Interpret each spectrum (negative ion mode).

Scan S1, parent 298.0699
54.0458, 1; 67.9649, 1; 78.9588, 100 <O3P->; 96.9693, 38 <H2O4P->; 120.8991, 1; 165.9691, 1; 167.0210, 1; 183.7898, 1; 298.0697, 25 <C9H17NO8P- (precursor)>
Call: The ion is C9H17NO8P-. Retention 4.6 min. Collision energy 35.

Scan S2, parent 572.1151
78.9588, 11 <O3P->; 96.9694, 6 <H2O4P->; 107.0360, 1; 111.0197, 8 <C4H3N2O2->; 134.0469, 100 <C5H4N5->; 192.9906, 2; 211.0011, 15 <C5H8O7P->; 323.0285, 3; 328.0455, 5; 346.0555, 2; 437.0605, 4; 572.1141, 14 <C19H23N7O12P- (precursor)>
Call: C19H23N7O12P-; most likely C19H24N7O12P as [M-H]-. No structure assigned. Retention 4.7 min. Collision energy 35.
Structure candidates for C19H24N7O12P [M-H]-, most likely first: Nc1ncnc2c1ncn2C1OC(CO)C(OP(=O)(O)OCC2OC(n3ccc(=O)[nH]c3=O)C(O)C2O)C1O 48%; Uridylyladenosine, Nc1ncnc2c1ncn2C1OC(COP(=O)(O)OC2C(CO)OC(n3ccc(=O)[nH]c3=O)C2O)C(O)C1O 15%; Nc1ncnc2c1ncn2C1OC(CO)C(O)C1OP(=O)(O)OCC1OC(n2ccc(=O)[nH]c2=O)C(O)C1O 7%; Nc1ncnc2c1ncn2C1OC(COP(=O)(O)OC2C(O)C(CO)OC2n2ccc(O)nc2=O)C(O)C1O 5%; other 25%

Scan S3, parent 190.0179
67.9058, 5; 100.9335, 9; 101.9515, 9; 102.9487, 12; 112.0402, 100 <C5H6NO2- (loss of CH2O2S)>; 144.0656, 5; 185.9483, 4
Call: C6H8NO4S-; most likely C6H9NO4S as [M-H]-. No structure assigned. Class: Carboxylic acids and derivatives. Retention 4.7 min. Collision energy 35.
Structure candidates for C6H9NO4S [M-H]-, most likely first: 2-methyl-1,3-thiazolidine-2,4-dicarboxylic acid, CC1(C(=O)O)NC(C(=O)O)CS1 14%; 2-(2-oxopropanoylamino)-3-sulfanylpropanoic acid, CC(=O)C(=O)NC(CS)C(=O)O (in silico) 4%; other 82%

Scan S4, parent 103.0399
56.0066, 5; 57.0343, 11 <C3H5O- (loss of CH2O2)>; 59.0135, 100 <C2H3O2- (loss of C2H4O)>; 60.9350, 5; 60.9885, 5; 75.0086, 6 <C2H3O3- (loss of C2H4)>; 103.0399, 23 <C4H7O3- (precursor)>
Call: The ion is C4H7O3-. Retention 4.7 min. Collision energy 35.

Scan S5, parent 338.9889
60.0594, 1; 78.9588, 38 <O3P->; 96.9693, 100 <H2O4P->; 117.0396, 1; 130.1119, 1; 138.9797, 3; 150.9799, 2; 158.9249, 6; 176.9358, 6; 223.0008, 1; 241.0117, 6 <C6H10O8P- (loss of H3PO4)>; 299.8158, 1; 338.9879, 8 <C6H13O12P2- (precursor)>
Call: C6H13O12P2-; most likely C6H14O12P2 as [M-H]-. No structure assigned. Class: Organooxygen compounds. Retention 4.6 min. Collision energy 35.
Structure candidates for C6H14O12P2 [M-H]-, most likely first: Fosfructose, O=P(O)(O)OCC1OC(O)(COP(=O)(O)O)C(O)C1O 30%; 1,6-di-O-phosphono-fructose, O=C(COP(=O)(O)O)C(O)C(O)C(O)COP(=O)(O)O 14%; Fructose 2,6-bisphosphate, O=P(O)(O)OCC1OC(CO)(OP(=O)(O)O)C(O)C1O 13%; other 43%

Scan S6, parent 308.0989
67.9803, 4; 87.0085, 100 <C3H3O3->; 98.0609, 13 <C5H8NO->; 117.0293, 4; 128.0351, 13 <C5H6NO3->; 170.0458, 10 <C7H8NO4->
Call: C11H18NO9-; most likely C11H19NO9 as [M-H]-. No structure assigned. Class: Organooxygen compounds. Retention 4.7 min. Collision energy 35.
Structure candidates for C11H19NO9 [M-H]-, most likely first: N-acetylneuraminate, CC(=O)NC1C(O)CC(O)(C(=O)O)OC1C(O)C(O)CO 30%; Aceneuramic acid, CC(=O)NC(C(O)CC(=O)C(=O)O)C(O)C(O)C(O)CO 15%; 3-acetyl-5-amino-4,6,7,8,9-pentahydroxy-2-oxononanoic acid, CC(=O)C(C(=O)C(=O)O)C(O)C(N)C(O)C(O)C(O)CO 9%; NC(CCC(=O)O)C(=O)OC(C=O)C(O)C(O)C(O)CO 6%; other 40%

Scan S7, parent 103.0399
57.0344, 12 <C3H5O- (loss of CH2O2)>; 59.0136, 100 <C2H3O2- (loss of C2H4O)>; 60.0353, 6; 87.0042, 6; 99.0941, 5; 103.0398, 22 <C4H7O3- (precursor)>
Call: The ion is C4H7O3-. Retention 4.6 min. Collision energy 35.

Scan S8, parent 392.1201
59.0135, 3; 77.9509, 2; 87.0085, 100 <C3H3O3->; 98.0608, 12 <C5H8NO->; 100.8609, 2; 153.8121, 2; 170.0457, 9 <C7H8NO4->; 172.7955, 2; 250.7506, 2; 282.2289, 2; 309.7078, 2
Call: C15H22NO11-; most likely C15H23NO11 as [M-H]-. No structure assigned. Class: Organooxygen compounds. Retention 4.6 min. Collision energy 35.
Structure candidates for C15H23NO11 [M-H]-, most likely first: CC(=O)NC1C(O)CC(O)(C(=O)O)OC1C(O)C(COC(C)=O)OC(C)=O 18%; CC(=O)NC1C(O)CC(O)(C(=O)O)OC1C(OC(C)=O)C(O)COC(C)=O 12%; CC(=O)NC(C(O)CC(=O)C(=O)O)C(O)C(OC(C)=O)C(O)COC(C)=O 3%; other 67%

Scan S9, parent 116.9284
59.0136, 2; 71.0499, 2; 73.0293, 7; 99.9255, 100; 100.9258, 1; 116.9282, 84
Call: Not annotated. Retention 4.6 min. Collision energy 35.

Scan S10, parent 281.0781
52.9151, 3; 74.0245, 12 <C2H4NO2->; 82.0296, 5 <C4H4NO->; 84.0450, 5 <C4H6NO->; 85.0292, 3; 86.0245, 7 <C3H4NO2->; 107.0262, 3; 107.0373, 14 <C6H5NO-•>; 108.0452, 100 <C6H6NO->; 128.0350, 85 <C5H6NO3->; 134.0246, 9 <C7H4NO2->; 134.0611, 3; 135.0309, 9; 141.9373, 3; 148.0400, 4 <C8H6NO2->; 152.0350, 76 <C7H6NO3->; 162.0558, 8 <C9H8NO2->; 165.0213, 3; 175.0878, 8 <C10H11N2O->; 176.0713, 15 <C10H10NO2->; 193.0983, 11 <C10H13N2O2- (loss of C2O4)>; 216.9222, 3; 219.0773, 34 <C11H11N2O3- (loss of CH2O3)>; 220.0619, 6 <C11H10NO4- (loss of CH3NO2)>; 234.9314, 3; 237.0880, 15 <C11H13N2O4- (loss of CO2)>; 263.0673, 45 <C12H11N2O5- (loss of H2O)>; 281.0772, 72 <C12H13N2O6- (precursor)>
Call: The ion is C12H13N2O6-. Class: Carboxylic acids and derivatives. Retention 4.6 min. Collision energy 35.

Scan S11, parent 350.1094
73.0292, 2; 87.0085, 100 <C3H3O3->; 91.1194, 2; 98.0610, 16 <C5H8NO->; 100.0401, 5 <C4H6NO2->; 137.0105, 2; 141.8975, 2; 148.8226, 2; 162.0553, 2; 167.0251, 2; 170.0458, 11 <C7H8NO4->; 189.1189, 2; 248.7259, 2; 265.2573, 2; 317.6746, 2; 341.6783, 2
Call: C13H20NO10-; most likely C13H21NO10 as [M-H]-. No structure assigned. Class: Organooxygen compounds. Retention 4.7 min. Collision energy 35.
Structure candidates for C13H21NO10 [M-H]-, most likely first: N-Acetyl-9-O-acetylneuraminic acid, CC(=O)NC1C(O)CC(O)(C(=O)O)OC1C(O)C(O)COC(C)=O 47%; 7-O-Acetyl-N-acetylneuraminic acid, CC(=O)NC1C(O)CC(O)(C(=O)O)OC1C(OC(C)=O)C(O)CO 10%; CC(=O)NC(C(O)CC(=O)C(=O)O)C(O)C(O)C(O)COC(C)=O 5%; CC(=O)NC1C(O)CC(O)(C(=O)O)OC1C(O)C(CO)OC(C)=O 4%; CC(=O)NC1C(OC(C)=O)CC(O)(C(=O)O)OC1C(O)C(O)CO 3%; other 31%

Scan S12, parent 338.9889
77.0543, 1; 78.9588, 46 <O3P->; 90.9835, 1; 96.9693, 100 <H2O4P->; 138.9801, 3; 150.9800, 2; 158.9254, 5; 176.1203, 1; 176.9359, 4; 195.9635, 1; 241.0119, 8 <C6H10O8P- (loss of H3PO4)>; 338.9890, 8 <C6H13O12P2- (precursor)>
Call: C6H13O12P2-; most likely C6H14O12P2 as [M-H]-. No structure assigned. Class: Organooxygen compounds. Retention 4.7 min. Collision energy 35.
Structure candidates for C6H14O12P2 [M-H]-, most likely first: Fosfructose, O=P(O)(O)OCC1OC(O)(COP(=O)(O)O)C(O)C1O 30%; 1,6-di-O-phosphono-fructose, O=C(COP(=O)(O)O)C(O)C(O)C(O)COP(=O)(O)O 14%; Fructose 2,6-bisphosphate, O=P(O)(O)OCC1OC(CO)(OP(=O)(O)O)C(O)C1O 13%; other 43%

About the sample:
Source: Homo sapiens
Mass spectrometer: Thermo Fusion Tribrid Orbitrap
Study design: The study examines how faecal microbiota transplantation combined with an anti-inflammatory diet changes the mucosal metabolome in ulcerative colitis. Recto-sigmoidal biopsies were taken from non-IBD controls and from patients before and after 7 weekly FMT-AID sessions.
Sample metadata: material: colon biopsy; treatment: before FMT-AID; clinical group: ulcerative colitis; chromatography: Reversed phase; ACQUITY UPLC CSH C18 (100 x 1 mm, 1.7 um); sample source: Biopsy
Dataset: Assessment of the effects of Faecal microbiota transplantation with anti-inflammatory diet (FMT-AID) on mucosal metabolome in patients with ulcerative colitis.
